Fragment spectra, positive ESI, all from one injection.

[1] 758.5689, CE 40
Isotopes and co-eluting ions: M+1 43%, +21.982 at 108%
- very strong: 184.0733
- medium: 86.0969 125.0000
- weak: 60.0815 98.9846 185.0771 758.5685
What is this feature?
phosphatidylcholine; PC 34:2; C42H80NO8P; [M+H]+. Eluted at 7.2 min.
Peak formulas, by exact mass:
m/z 60.0815 C3H10N+
m/z 86.0969 C5H12N+
m/z 125.0000 C2H6O4P+
m/z 184.0733 C5H15NO4P+
m/z 758.5685 C42H81NO8P+ precursor

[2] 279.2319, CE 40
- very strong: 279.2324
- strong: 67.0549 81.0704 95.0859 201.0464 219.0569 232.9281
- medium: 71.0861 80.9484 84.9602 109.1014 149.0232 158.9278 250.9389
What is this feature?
Composition C18H31O2+; not identified further. Eluted at 7.2 min.
Peak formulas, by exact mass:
m/z 67.0549 C5H7+
m/z 71.0861 C5H11+
m/z 81.0704 C6H9+
m/z 95.0859 C7H11+
m/z 109.1014 C8H13+
m/z 279.2324 C18H31O2+ precursor

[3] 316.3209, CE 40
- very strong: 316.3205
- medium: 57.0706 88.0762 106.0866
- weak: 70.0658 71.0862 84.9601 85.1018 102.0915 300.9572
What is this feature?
Composition C19H42NO2+; not identified further. Eluted at 7.2 min.
Peak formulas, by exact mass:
m/z 57.0706 C4H9+
m/z 71.0862 C5H11+
m/z 85.1018 C6H13+
m/z 316.3205 C19H42NO2+ precursor

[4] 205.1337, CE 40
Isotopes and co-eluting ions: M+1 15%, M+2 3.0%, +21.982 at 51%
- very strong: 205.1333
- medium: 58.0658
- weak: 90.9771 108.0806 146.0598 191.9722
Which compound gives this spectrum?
Ion C12H17N2O+, likely [M+H]+ of C12H16N2O; structure open. Eluted at 7.2 min.
Peak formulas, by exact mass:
m/z 58.0658 C3H8N+
m/z 205.1333 C12H17N2O+ precursor
Structure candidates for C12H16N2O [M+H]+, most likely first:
N-Methylcytisine, CN1CC2CC(C1)c1cccc(=O)n1C2 49%
something else 51%

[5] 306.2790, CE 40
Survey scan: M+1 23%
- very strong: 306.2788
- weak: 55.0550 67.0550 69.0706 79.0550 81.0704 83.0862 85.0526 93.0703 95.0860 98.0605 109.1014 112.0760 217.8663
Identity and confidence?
Ion C20H36NO+, likely [M+H]+ of C20H35NO; structure open. Eluted at 7.2 min.
Peak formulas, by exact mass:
m/z 55.0550 C4H7+
m/z 67.0550 C5H7+
m/z 69.0706 C5H9+
m/z 79.0550 C6H7+
m/z 81.0704 C6H9+
m/z 83.0862 C6H11+
m/z 93.0703 C7H9+
m/z 95.0860 C7H11+
m/z 98.0605 C5H8NO+
m/z 109.1014 C8H13+
m/z 112.0760 C6H10NO+
m/z 306.2788 C20H36NO+ precursor
Structure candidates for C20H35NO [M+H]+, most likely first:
2-[(8Z,11Z)-heptadeca-8,11-dienyl]-4,5-dihydro-1,3-oxazole, CCCCCC=CCC=CCCCCCCCC1=NCCO1 30%
something else 70%

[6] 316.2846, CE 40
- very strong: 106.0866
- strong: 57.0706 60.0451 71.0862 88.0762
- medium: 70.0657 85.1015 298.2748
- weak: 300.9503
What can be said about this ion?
Composition C18H38NO3+; not identified further. Eluted at 7.2 min.
Peak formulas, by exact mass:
m/z 57.0706 C4H9+
m/z 60.0451 C2H6NO+
m/z 70.0657 C4H8N+
m/z 71.0862 C5H11+
m/z 85.1015 C6H13+
m/z 88.0762 C4H10NO+
m/z 106.0866 C4H12NO2+
m/z 298.2748 C18H36NO2+ (loss of H2O)
Structure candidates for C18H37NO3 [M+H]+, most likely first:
N,N-bis(2-hydroxyethyl)tetradecanamide, CCCCCCCCCCCCCC(=O)N(CCO)CCO 25%
something else 75%

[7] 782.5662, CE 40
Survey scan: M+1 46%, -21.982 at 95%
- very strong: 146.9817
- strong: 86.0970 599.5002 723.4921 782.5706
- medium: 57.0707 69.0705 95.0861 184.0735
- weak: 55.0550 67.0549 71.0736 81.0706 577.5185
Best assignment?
Best ion formula, uncertain: C42H82NNaO8P+. Likely class: Glycerophospholipids. Eluted at 7.3 min.
Peak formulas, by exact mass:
m/z 55.0550 C4H7+
m/z 57.0707 C4H9+
m/z 67.0549 C5H7+
m/z 69.0705 C5H9+
m/z 81.0706 C6H9+
m/z 86.0970 C5H12N+
m/z 95.0861 C7H11+
m/z 146.9817 C2H5NaO4P+
m/z 599.5002 C37H68NaO4+
m/z 723.4921 C39H73NaO8P+ (loss of C3H9N)
m/z 782.5706 C42H82NNaO8P+ precursor

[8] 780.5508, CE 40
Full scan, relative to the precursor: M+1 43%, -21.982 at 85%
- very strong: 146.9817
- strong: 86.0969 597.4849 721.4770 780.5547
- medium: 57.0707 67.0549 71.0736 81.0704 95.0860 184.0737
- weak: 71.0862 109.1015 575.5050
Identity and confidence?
Composition C42H80NNaO8P+; not identified further. Eluted at 7.3 min.
Peak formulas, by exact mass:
m/z 57.0707 C4H9+
m/z 67.0549 C5H7+
m/z 71.0862 C5H11+
m/z 81.0704 C6H9+
m/z 86.0969 C5H12N+
m/z 95.0860 C7H11+
m/z 109.1015 C8H13+
m/z 146.9817 C2H5NaO4P+
m/z 721.4770 C39H71NaO8P+ (loss of C3H9N)
m/z 780.5547 C42H80NNaO8P+ precursor

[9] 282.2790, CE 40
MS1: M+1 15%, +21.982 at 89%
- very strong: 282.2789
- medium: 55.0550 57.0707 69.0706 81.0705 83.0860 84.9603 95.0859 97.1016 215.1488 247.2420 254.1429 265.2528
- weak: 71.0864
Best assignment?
Composition C18H36NO+; not identified further. Eluted at 7.3 min.
Peak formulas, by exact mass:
m/z 55.0550 C4H7+
m/z 57.0707 C4H9+
m/z 69.0706 C5H9+
m/z 71.0864 C5H11+
m/z 81.0705 C6H9+
m/z 83.0860 C6H11+
m/z 95.0859 C7H11+
m/z 97.1016 C7H13+
m/z 247.2420 C18H31+ (loss of H2O + NH3)
m/z 265.2528 C18H33O+ (loss of NH3)
m/z 282.2789 C18H36NO+ precursor

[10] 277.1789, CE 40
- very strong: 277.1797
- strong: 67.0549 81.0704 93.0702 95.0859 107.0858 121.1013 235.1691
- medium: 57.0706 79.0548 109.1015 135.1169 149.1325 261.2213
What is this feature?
Composition C17H25O3+; not identified further. Eluted at 7.3 min.
Peak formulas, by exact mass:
m/z 57.0706 C4H9+
m/z 67.0549 C5H7+
m/z 79.0548 C6H7+
m/z 81.0704 C6H9+
m/z 93.0702 C7H9+
m/z 95.0859 C7H11+
m/z 107.0858 C8H11+
m/z 109.1015 C8H13+
m/z 121.1013 C9H13+
m/z 135.1169 C10H15+
m/z 149.1325 C11H17+
m/z 235.1691 C15H23O2+ (loss of C2H2O)
m/z 277.1797 C17H25O3+ precursor

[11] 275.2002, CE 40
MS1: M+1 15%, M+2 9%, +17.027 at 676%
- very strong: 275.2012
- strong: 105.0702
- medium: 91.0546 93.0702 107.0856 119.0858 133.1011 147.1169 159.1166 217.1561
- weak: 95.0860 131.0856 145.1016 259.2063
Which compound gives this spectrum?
Composition C18H27O2+; not identified further. Eluted at 7.3 min.
Peak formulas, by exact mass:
m/z 91.0546 C7H7+
m/z 93.0702 C7H9+
m/z 95.0860 C7H11+
m/z 105.0702 C8H9+
m/z 107.0856 C8H11+
m/z 119.0858 C9H11+
m/z 131.0856 C10H11+
m/z 133.1011 C10H13+
m/z 145.1016 C11H13+
m/z 147.1169 C11H15+
m/z 159.1166 C12H15+
m/z 275.2012 C18H27O2+ precursor

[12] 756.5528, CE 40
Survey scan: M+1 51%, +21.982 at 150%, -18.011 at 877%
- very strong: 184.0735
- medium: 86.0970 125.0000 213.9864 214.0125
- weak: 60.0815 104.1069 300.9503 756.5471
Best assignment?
Level 3: PC 34:3 | C42H78NO8P | [M+H]+. Eluted at 7.3 min.
Peak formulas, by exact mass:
m/z 86.0970 C5H12N+
m/z 125.0000 C2H6O4P+
m/z 184.0735 C5H15NO4P+
m/z 214.0125 C4H9NO7P+
m/z 756.5471 C42H79NO8P+ precursor

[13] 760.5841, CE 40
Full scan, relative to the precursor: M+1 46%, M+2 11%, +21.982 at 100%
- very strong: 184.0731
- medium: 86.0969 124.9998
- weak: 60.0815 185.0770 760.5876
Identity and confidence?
Level 3: PC 34:1 | C42H82NO8P | [M+H]+. Eluted at 7.4 min.
Peak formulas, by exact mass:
m/z 86.0969 C5H12N+
m/z 124.9998 C2H6O4P+
m/z 184.0731 C5H15NO4P+
m/z 760.5876 C42H83NO8P+ precursor

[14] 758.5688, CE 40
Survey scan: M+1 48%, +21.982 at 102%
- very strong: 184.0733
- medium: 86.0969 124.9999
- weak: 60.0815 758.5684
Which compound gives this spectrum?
Lipid: PC 34:2 (C42H80NO8P, [M+H]+). Eluted at 7.4 min.
Peak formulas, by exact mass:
m/z 86.0969 C5H12N+
m/z 124.9999 C2H6O4P+
m/z 184.0733 C5H15NO4P+
m/z 758.5684 C42H81NO8P+ precursor

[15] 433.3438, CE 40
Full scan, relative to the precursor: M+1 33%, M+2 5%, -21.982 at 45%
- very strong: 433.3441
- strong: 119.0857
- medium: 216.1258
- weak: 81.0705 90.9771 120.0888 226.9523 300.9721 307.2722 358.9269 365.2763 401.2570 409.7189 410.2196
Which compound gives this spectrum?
Ion C29H46NaO+, likely [M+Na]+ of C29H46O; structure open. This ion alone may not settle the call. Eluted at 7.4 min.
Peak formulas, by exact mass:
m/z 81.0705 C6H9+
m/z 119.0857 C9H11+
m/z 433.3441 C29H46NaO+ precursor

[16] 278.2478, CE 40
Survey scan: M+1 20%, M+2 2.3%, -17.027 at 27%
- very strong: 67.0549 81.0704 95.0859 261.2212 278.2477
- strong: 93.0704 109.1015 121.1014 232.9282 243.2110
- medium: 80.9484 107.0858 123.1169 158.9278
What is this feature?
Composition C18H32NO+; not identified further. Eluted at 7.4 min.
Peak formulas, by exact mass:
m/z 67.0549 C5H7+
m/z 81.0704 C6H9+
m/z 93.0704 C7H9+
m/z 95.0859 C7H11+
m/z 107.0858 C8H11+
m/z 109.1015 C8H13+
m/z 121.1014 C9H13+
m/z 123.1169 C9H15+
m/z 243.2110 C18H27+ (loss of H2O + NH3)
m/z 261.2212 C18H29O+ (loss of NH3)
m/z 278.2477 C18H32NO+ precursor

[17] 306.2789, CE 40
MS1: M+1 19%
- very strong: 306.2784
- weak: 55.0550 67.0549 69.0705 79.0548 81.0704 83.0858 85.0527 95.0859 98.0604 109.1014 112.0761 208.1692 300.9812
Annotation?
Ion C20H36NO+, likely [M+H]+ of C20H35NO; structure open. Eluted at 7.4 min.
Peak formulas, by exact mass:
m/z 55.0550 C4H7+
m/z 67.0549 C5H7+
m/z 69.0705 C5H9+
m/z 79.0548 C6H7+
m/z 81.0704 C6H9+
m/z 83.0858 C6H11+
m/z 95.0859 C7H11+
m/z 98.0604 C5H8NO+
m/z 109.1014 C8H13+
m/z 112.0761 C6H10NO+
m/z 208.1692 C13H22NO+ (loss of C7H14)
m/z 306.2784 C20H36NO+ precursor
Structure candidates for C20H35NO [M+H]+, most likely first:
2-[(8Z,11Z)-heptadeca-8,11-dienyl]-4,5-dihydro-1,3-oxazole, CCCCCC=CCC=CCCCCCCCC1=NCCO1 30%
something else 70%

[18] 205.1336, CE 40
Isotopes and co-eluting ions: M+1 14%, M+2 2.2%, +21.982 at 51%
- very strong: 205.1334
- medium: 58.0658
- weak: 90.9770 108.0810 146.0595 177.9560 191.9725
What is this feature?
Ion C12H17N2O+, likely [M+H]+ of C12H16N2O; structure open. Eluted at 7.4 min.
Peak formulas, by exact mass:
m/z 58.0658 C3H8N+
m/z 205.1334 C12H17N2O+ precursor
Structure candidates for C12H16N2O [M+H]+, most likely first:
N-Methylcytisine, CN1CC2CC(C1)c1cccc(=O)n1C2 49%
something else 51%

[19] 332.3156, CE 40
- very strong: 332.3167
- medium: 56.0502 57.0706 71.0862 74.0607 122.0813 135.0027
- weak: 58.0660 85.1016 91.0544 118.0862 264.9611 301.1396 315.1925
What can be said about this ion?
Composition C19H42NO3+; not identified further. Likely class: Organonitrogen compounds. Eluted at 7.4 min.
Peak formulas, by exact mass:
m/z 56.0502 C3H6N+
m/z 57.0706 C4H9+
m/z 58.0660 C3H8N+
m/z 71.0862 C5H11+
m/z 74.0607 C3H8NO+
m/z 85.1016 C6H13+
m/z 91.0544 C7H7+
m/z 118.0862 C5H12NO2+
m/z 122.0813 C4H12NO3+
m/z 332.3167 C19H42NO3+ precursor
Structure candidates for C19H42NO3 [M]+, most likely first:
CCCCCCCCCCCCCCC[N+](O)(CCO)CCO (in silico) 15%
something else 85%

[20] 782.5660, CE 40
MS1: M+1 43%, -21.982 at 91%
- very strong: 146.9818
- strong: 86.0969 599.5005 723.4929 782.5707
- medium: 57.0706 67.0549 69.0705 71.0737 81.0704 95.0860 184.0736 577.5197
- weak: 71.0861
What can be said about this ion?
Best ion formula, uncertain: C42H82NNaO8P+. Eluted at 7.4 min.
Peak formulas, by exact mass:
m/z 57.0706 C4H9+
m/z 67.0549 C5H7+
m/z 69.0705 C5H9+
m/z 71.0861 C5H11+
m/z 81.0704 C6H9+
m/z 86.0969 C5H12N+
m/z 95.0860 C7H11+
m/z 146.9818 C2H5NaO4P+
m/z 599.5005 C37H68NaO4+
m/z 723.4929 C39H73NaO8P+ (loss of C3H9N)
m/z 782.5707 C42H82NNaO8P+ precursor

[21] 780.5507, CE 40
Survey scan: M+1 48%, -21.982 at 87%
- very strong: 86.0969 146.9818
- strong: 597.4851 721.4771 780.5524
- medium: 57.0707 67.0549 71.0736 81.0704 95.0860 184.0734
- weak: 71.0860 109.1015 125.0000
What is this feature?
Composition C42H80NNaO8P+; not identified further. Eluted at 7.4 min.
Peak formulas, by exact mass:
m/z 57.0707 C4H9+
m/z 67.0549 C5H7+
m/z 71.0860 C5H11+
m/z 81.0704 C6H9+
m/z 86.0969 C5H12N+
m/z 95.0860 C7H11+
m/z 109.1015 C8H13+
m/z 146.9818 C2H5NaO4P+
m/z 721.4771 C39H71NaO8P+ (loss of C3H9N)
m/z 780.5524 C42H80NNaO8P+ precursor

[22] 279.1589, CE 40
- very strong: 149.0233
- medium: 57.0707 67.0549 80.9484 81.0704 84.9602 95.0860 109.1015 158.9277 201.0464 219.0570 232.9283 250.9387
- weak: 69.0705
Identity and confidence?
Composition C16H23O4+; not identified further. Eluted at 7.4 min.
Peak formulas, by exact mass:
m/z 57.0707 C4H9+
m/z 67.0549 C5H7+
m/z 69.0705 C5H9+
m/z 81.0704 C6H9+
m/z 95.0860 C7H11+
m/z 109.1015 C8H13+
m/z 149.0233 C8H5O3+
Structure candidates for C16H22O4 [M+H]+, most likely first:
Dibutyl phthalate, CCCCOC(=O)c1ccccc1C(=O)OCCCC 10%
something else 90%

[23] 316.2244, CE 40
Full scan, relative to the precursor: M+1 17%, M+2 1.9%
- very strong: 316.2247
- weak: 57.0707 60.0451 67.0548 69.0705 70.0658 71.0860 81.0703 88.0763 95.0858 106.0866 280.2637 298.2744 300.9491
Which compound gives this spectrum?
Composition C18H31NNaO2+; not identified further. This ion alone may not settle the call. Eluted at 7.5 min.
Peak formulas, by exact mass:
m/z 57.0707 C4H9+
m/z 60.0451 C2H6NO+
m/z 67.0548 C5H7+
m/z 69.0705 C5H9+
m/z 70.0658 C4H8N+
m/z 71.0860 C5H11+
m/z 81.0703 C6H9+
m/z 88.0763 C4H10NO+
m/z 95.0858 C7H11+
m/z 106.0866 C4H12NO2+
m/z 316.2247 C18H31NNaO2+ precursor

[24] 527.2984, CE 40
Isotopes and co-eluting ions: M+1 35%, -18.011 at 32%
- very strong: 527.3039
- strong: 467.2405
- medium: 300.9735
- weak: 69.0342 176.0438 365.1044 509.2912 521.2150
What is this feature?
Unknown. Eluted at 7.5 min.

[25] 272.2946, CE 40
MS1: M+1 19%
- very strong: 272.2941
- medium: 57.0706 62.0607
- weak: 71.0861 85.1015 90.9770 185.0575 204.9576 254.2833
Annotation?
Ion C17H38NO+, likely [M+H]+ of C17H37NO; structure open. Eluted at 7.5 min.
Peak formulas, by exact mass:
m/z 57.0706 C4H9+
m/z 62.0607 C2H8NO+
m/z 71.0861 C5H11+
m/z 85.1015 C6H13+
m/z 272.2941 C17H38NO+ precursor
Structure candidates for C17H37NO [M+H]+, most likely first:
CCCCCCCCCCCCCC(C)NCCO (in silico) 12%
2-pentadecoxyethanamine, CCCCCCCCCCCCCCCOCCN 10%
something else 78%

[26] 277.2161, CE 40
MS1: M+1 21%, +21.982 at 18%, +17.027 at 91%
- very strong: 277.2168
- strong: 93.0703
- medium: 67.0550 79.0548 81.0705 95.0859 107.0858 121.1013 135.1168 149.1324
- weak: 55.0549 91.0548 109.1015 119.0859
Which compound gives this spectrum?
Composition C18H29O2+; not identified further. Eluted at 7.5 min.
Peak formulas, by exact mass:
m/z 55.0549 C4H7+
m/z 67.0550 C5H7+
m/z 79.0548 C6H7+
m/z 81.0705 C6H9+
m/z 91.0548 C7H7+
m/z 93.0703 C7H9+
m/z 95.0859 C7H11+
m/z 107.0858 C8H11+
m/z 109.1015 C8H13+
m/z 119.0859 C9H11+
m/z 121.1013 C9H13+
m/z 135.1168 C10H15+
m/z 149.1324 C11H17+
m/z 277.2168 C18H29O2+ precursor

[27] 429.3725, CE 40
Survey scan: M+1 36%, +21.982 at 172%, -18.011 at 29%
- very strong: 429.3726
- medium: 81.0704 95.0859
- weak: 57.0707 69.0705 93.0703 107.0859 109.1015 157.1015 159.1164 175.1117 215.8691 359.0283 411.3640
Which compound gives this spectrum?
Composition C29H49O2+; not identified further. Likely class: Steroids and steroid derivatives. Eluted at 7.5 min.
Peak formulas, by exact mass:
m/z 57.0707 C4H9+
m/z 69.0705 C5H9+
m/z 81.0704 C6H9+
m/z 93.0703 C7H9+
m/z 95.0859 C7H11+
m/z 107.0859 C8H11+
m/z 109.1015 C8H13+
m/z 157.1015 C12H13+
m/z 159.1164 C12H15+
m/z 175.1117 C12H15O+
m/z 411.3640 C29H47O+ (loss of H2O)
m/z 429.3726 C29H49O2+ precursor

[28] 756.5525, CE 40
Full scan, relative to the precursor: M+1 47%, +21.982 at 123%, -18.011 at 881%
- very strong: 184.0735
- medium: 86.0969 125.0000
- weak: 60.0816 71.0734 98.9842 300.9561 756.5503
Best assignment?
phosphatidylcholine; PC 34:3; C42H78NO8P; [M+H]+. Sum composition; the individual chains are not resolved. Eluted at 7.5 min.
Peak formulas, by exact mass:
m/z 60.0816 C3H10N+
m/z 86.0969 C5H12N+
m/z 125.0000 C2H6O4P+
m/z 184.0735 C5H15NO4P+
m/z 756.5503 C42H79NO8P+ precursor

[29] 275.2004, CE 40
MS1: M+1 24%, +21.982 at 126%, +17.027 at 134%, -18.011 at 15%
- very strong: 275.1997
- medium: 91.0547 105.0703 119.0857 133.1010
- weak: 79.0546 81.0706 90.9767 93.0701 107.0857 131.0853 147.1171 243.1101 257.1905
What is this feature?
Composition C18H27O2+; not identified further. Likely class: Fatty Acyls. Eluted at 7.5 min.
Peak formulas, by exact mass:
m/z 79.0546 C6H7+
m/z 81.0706 C6H9+
m/z 91.0547 C7H7+
m/z 93.0701 C7H9+
m/z 105.0703 C8H9+
m/z 107.0857 C8H11+
m/z 119.0857 C9H11+
m/z 131.0853 C10H11+
m/z 133.1010 C10H13+
m/z 147.1171 C11H15+
m/z 257.1905 C18H25O+ (loss of H2O)
m/z 275.1997 C18H27O2+ precursor

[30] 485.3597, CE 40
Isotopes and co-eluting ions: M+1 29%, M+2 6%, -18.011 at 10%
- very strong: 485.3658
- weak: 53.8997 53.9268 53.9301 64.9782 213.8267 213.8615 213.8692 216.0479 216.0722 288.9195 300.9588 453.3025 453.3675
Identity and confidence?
No annotation. Eluted at 7.5 min.

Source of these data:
Organism or sample type: Triticum aestivum
Instrument: Thermo Q Exactive HF-X Orbitrap
Material: grain
Method: positive polarity, C18
Extract: 80% methanol
Strain: Zhengmai 7698
Sample: chromatography: Reversed phase; Thermo Hypersil GOLD C18 (100 x 2.1mm, 1.9um); sample source: wheat grains
Dataset: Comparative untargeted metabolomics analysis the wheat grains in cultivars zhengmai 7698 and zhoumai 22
